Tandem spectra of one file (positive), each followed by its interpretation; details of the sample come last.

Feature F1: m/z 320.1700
70.0653 (4), 86.0966 (4), 116.0708 (4), 133.0317 (10), 136.0617 (100, C5H6N5+), 208.1333 (6, C12H18NO2+), 226.1438 (22, C12H20NO3+ (C3H2N4 lost)), 274.1465 (10), 302.1607 (12, C15H20N5O2+ (H2O lost)), 320.1728 (55, C15H22N5O3+ precursor)
-> C15H22N5O3+; most likely C15H21N5O3 as [M+H]+. No structure assigned. Elutes at 2.5 min.
Possible structures for C15H21N5O3 [M+H]+ (probability): O=C(O)CCCCCCCCC(=O)Nc1ncnc2nc[nH]c12 (in silico), p=0.22; none of these, p=0.78

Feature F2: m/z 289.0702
86.0602 (4), 87.0441 (3), 98.0601 (14), 107.0491 (10, C7H7O+), 126.0548 (5), 127.0389 (6, C6H7O3+), 149.0233 (55, C8H5O3+), 149.0958 (4), 153.0181 (11, C7H5O4+), 156.0808 (4), 171.0287 (7, C7H7O5+), 215.0702 (57, C13H11O3+ (C2H2O3 lost)), 216.0742 (4), 243.0651 (100, C14H11O4+ (CH2O2 lost)), 244.0686 (8), 252.1593 (10), 270.1315 (5), 271.0598 (33, C15H11O5+ (H2O lost))
-> C15H13O6+; most likely C15H12O6 as [M+H]+. No structure assigned. Elutes at 2.5 min.
Possible structures for C15H12O6 [M+H]+ (probability): Dihydrokaempferol, O=C1c2c(O)cc(O)cc2OC(c2ccc(O)cc2)C1O, p=0.18; Maesopsin, O=C1c2c(O)cc(O)cc2OC1(O)Cc1ccc(O)cc1, p=0.06; 3,3,5,7-tetrahydroxy-2-phenyl-2H-chromen-4-one, O=C1c2c(O)cc(O)cc2OC(c2ccccc2)C1(O)O, p=0.05; none of these, p=0.71

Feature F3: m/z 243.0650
121.0284 (4, C7H5O2+), 123.0804 (5), 149.0233 (100, C8H5O3+ (C6H6O lost)), 150.0267 (4), 197.0594 (4), 215.0702 (97, C13H11O3+ (CO lost)), 216.0737 (6), 243.0650 (47, C14H11O4+ precursor)
-> Composition C14H11O4+; not identified further. Elutes at 2.4 min.

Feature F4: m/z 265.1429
95.0491 (38, C6H7O+), 105.0699 (41, C8H9+), 111.0440 (31, C6H7O2+), 119.0854 (63, C9H11+), 121.0647 (38, C8H9O+), 122.0712 (40), 131.0855 (32, C10H11+), 135.0803 (81, C9H11O+), 145.1011 (32, C11H13+), 147.0803 (41, C10H11O+), 159.0804 (42, C11H11O+), 159.1168 (47, C12H15+), 161.0960 (49, C11H13O+), 165.0910 (43, C10H13O2+), 175.0753 (100, C11H11O2+ (C4H10O2 lost)), 175.1115 (51, C12H15O+ (C3H6O3 lost)), 187.1116 (50, C13H15O+ (C2H6O3 lost)), 201.1272 (40, C14H17O+ (CH2O2 + H2O lost)), 203.1065 (50, C13H15O2+ (C2H6O2 lost)), 229.1221 (31, C15H17O2+ (2 H2O lost)), 247.1324 (44, C15H19O3+ (H2O lost)), 265.1420 (53, C15H21O4+ precursor)
-> Composition C15H21O4+; not identified further. Elutes at 2.4 min.

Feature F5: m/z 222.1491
106.0649 (3), 108.0807 (8, C7H10N+), 120.0807 (3), 147.0440 (10), 149.0598 (3), 163.0749 (3), 176.1435 (9, C12H18N+ (CH2O2 lost)), 180.0210 (6), 204.1383 (78, C13H18NO+ (H2O lost)), 205.1226 (2), 205.1416 (5), 222.1489 (100, C13H20NO2+ precursor)
-> Composition C13H20NO2+; not identified further. Elutes at 2.5 min.

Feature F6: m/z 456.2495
70.0654 (15, C4H8N+), 72.0810 (31, C4H10N+), 84.0809 (9, C5H10N+), 86.0964 (11, C5H12N+), 147.0439 (100, C9H7O2+), 148.0472 (4), 155.1178 (17, C8H15N2O+), 172.1443 (20, C8H18N3O+), 201.0543 (7, C12H9O3+), 203.1178 (6, C12H15N2O+), 204.1018 (67, C12H14NO2+), 218.1174 (5, C13H16NO2+), 221.1284 (8, C12H17N2O2+), 274.1913 (8, C16H24N3O+), 275.1744 (15, C16H23N2O2+), 292.2013 (48, C16H26N3O2+), 293.2056 (4), 318.1810 (17, C17H24N3O3+), 323.0916 (6), 438.2383 (44, C25H32N3O4+ (H2O lost)), 439.1853 (4), 439.2410 (6)
-> Composition C25H34N3O5+; not identified further. Elutes at 2.5 min.

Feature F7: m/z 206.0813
91.0542 (8), 95.0854 (9), 118.0650 (95, C8H8N+ (C3H4O3 lost)), 119.0491 (13), 119.0854 (5), 120.0807 (71), 123.0803 (9), 130.0650 (58, C9H8N+ (C2H4O3 lost)), 131.0722 (4), 132.0806 (21, C9H10N+ (C2H2O3 lost)), 144.0806 (15, C10H10N+ (CH2O3 lost)), 146.0599 (68, C9H8NO+ (C2H4O2 lost)), 147.0440 (11), 149.0961 (10), 160.0756 (86, C10H10NO+ (CH2O2 lost)), 161.0791 (4), 170.0599 (45, C11H8NO+ (2 H2O lost)), 175.0389 (16), 188.0704 (100, C11H10NO2+ (H2O lost)), 189.0736 (5), 189.1272 (5), 206.0810 (72, C11H12NO3+ precursor)
-> Formula C11H11NO3, ion [M+H]+. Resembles Indolelactic acid (c1ccc2c(CC(O)C(=O)O)c[nH]c2c1) but not peak for peak; possibly an isomer. Class: Organoheterocyclic compounds / Indoles and derivatives. Elutes at 2.5 min.

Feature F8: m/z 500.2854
70.0654 (100, C4H8N+), 71.0687 (10), 72.0810 (38, C4H10N+), 84.0445 (12, C4H6NO+), 84.0810 (21, C5H10N+), 86.0966 (36, C5H12N+), 109.0648 (8, C7H9O+), 110.0717 (15), 120.0808 (9, C8H10N+), 128.0704 (10, C6H10NO2+), 129.1020 (16, C6H13N2O+), 130.0863 (20, C6H12NO2+), 136.0754 (9, C8H10NO+), 147.0440 (8, C9H7O2+), 147.1164 (10, C11H15+), 173.1318 (12, C13H17+), 177.0546 (20, C10H9O3+), 191.1433 (9), 274.1299 (14, C13H16N5O2+), 292.1389 (30), 293.1428 (15, C11H19F2N4O3+), 500.2871 (18, C24H37F3N5O3+ precursor)
-> Level 4: C24H37F3N5O3+. Elutes at 2.5 min.

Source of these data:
Source given for the study: C57BL/6N
Instrument: Q Exactive
Extract: methanol-water (1:1)
Time: surgery
Material: control food
Method: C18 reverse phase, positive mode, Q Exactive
Latitude and longitude as deposited: 42.06 N, 87.67 W
Data set: ONR Primary - Stool
Tags: sleep, GNPS, ONR, Stool, Metabolomics
Accession: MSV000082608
